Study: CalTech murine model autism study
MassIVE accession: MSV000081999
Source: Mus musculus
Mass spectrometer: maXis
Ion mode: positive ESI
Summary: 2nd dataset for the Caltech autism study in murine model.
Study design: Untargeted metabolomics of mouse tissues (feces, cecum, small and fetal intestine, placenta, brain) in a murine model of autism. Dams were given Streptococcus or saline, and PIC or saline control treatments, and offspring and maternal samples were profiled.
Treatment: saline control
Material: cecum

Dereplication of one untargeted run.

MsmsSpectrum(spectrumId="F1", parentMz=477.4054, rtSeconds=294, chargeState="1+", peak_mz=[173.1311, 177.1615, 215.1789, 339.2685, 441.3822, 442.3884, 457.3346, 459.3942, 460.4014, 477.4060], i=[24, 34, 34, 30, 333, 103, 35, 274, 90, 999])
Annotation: Ion C29H53N2O3+, likely [M+H]+ of C29H52N2O3; structure open. Class: Steroids and steroid derivatives.
Fragment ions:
  477.4060: precursor
  460.4014: C29H52N2O2+•
  459.3942: C29H51N2O2+ (loss of H2O)
  441.3822: C29H49N2O+ (loss of 2 H2O)
  215.1789: C16H23+
Ranked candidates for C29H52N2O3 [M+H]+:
  CC(CCC(=O)NCCCCCN)C1CCC2C3CCC4CC(O)CCC4(C)C3CC(O)C12C (in silico) 0.11
  none of these 0.89

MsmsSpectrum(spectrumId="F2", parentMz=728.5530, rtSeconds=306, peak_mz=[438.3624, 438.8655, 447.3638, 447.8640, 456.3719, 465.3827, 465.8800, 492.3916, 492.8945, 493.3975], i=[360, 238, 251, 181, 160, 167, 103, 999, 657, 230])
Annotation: Unknown.

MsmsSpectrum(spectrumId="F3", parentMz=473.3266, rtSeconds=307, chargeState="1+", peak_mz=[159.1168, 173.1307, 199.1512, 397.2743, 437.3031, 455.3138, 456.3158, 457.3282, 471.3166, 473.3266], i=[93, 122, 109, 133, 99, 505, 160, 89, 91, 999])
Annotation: The ion is C29H45O5+.
Fragment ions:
  473.3266: precursor
  455.3138: C29H43O4+ (loss of H2O)
  397.2743: C26H37O3+ (loss of C3H8O2)
  159.1168: C12H15+

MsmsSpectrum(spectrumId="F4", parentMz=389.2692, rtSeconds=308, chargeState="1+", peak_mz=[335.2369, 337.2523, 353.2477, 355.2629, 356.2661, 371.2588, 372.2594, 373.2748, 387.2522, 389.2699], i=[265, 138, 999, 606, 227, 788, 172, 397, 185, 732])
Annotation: The ion is C24H37O4+. Class: Steroids and steroid derivatives.
Fragment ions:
  389.2699: precursor
  371.2588: C24H35O3+ (loss of H2O)
  353.2477: C24H33O2+ (loss of 2 H2O)
  335.2369: C24H31O+ (loss of 3 H2O)

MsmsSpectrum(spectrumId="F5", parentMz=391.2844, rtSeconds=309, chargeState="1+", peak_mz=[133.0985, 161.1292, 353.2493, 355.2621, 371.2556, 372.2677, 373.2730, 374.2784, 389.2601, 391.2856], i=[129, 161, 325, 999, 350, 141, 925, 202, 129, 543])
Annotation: The ion is C24H39O4+.
Fragment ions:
  391.2856: precursor
  373.2730: C24H37O3+ (loss of H2O)
  355.2621: C24H35O2+ (loss of 2 H2O)

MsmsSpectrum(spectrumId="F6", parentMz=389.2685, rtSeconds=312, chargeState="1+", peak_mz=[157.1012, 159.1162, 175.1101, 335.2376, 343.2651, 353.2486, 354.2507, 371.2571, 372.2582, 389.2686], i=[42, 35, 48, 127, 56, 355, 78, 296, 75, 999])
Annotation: The ion is C24H37O4+. Class: Steroids and steroid derivatives.
Fragment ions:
  389.2686: precursor
  371.2571: C24H35O3+ (loss of H2O)
  353.2486: C24H33O2+ (loss of 2 H2O)
  335.2376: C24H31O+ (loss of 3 H2O)
  159.1162: C12H15+
  157.1012: C12H13+

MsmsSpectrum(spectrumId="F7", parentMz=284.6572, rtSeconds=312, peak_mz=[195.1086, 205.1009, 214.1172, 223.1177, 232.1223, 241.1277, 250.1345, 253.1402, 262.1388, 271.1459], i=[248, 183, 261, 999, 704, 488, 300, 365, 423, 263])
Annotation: No annotation.

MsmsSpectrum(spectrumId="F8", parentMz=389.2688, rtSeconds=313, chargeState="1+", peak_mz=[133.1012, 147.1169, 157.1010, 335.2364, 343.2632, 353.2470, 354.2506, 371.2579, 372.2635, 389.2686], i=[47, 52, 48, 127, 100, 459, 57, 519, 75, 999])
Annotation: The ion is C24H37O4+. Class: Steroids and steroid derivatives.
Fragment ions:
  389.2686: precursor
  371.2579: C24H35O3+ (loss of H2O)
  353.2470: C24H33O2+ (loss of 2 H2O)
  343.2632: C23H35O2+ (loss of CH2O2)
  335.2364: C24H31O+ (loss of 3 H2O)
  157.1010: C12H13+
  147.1169: C11H15+
  133.1012: C10H13+
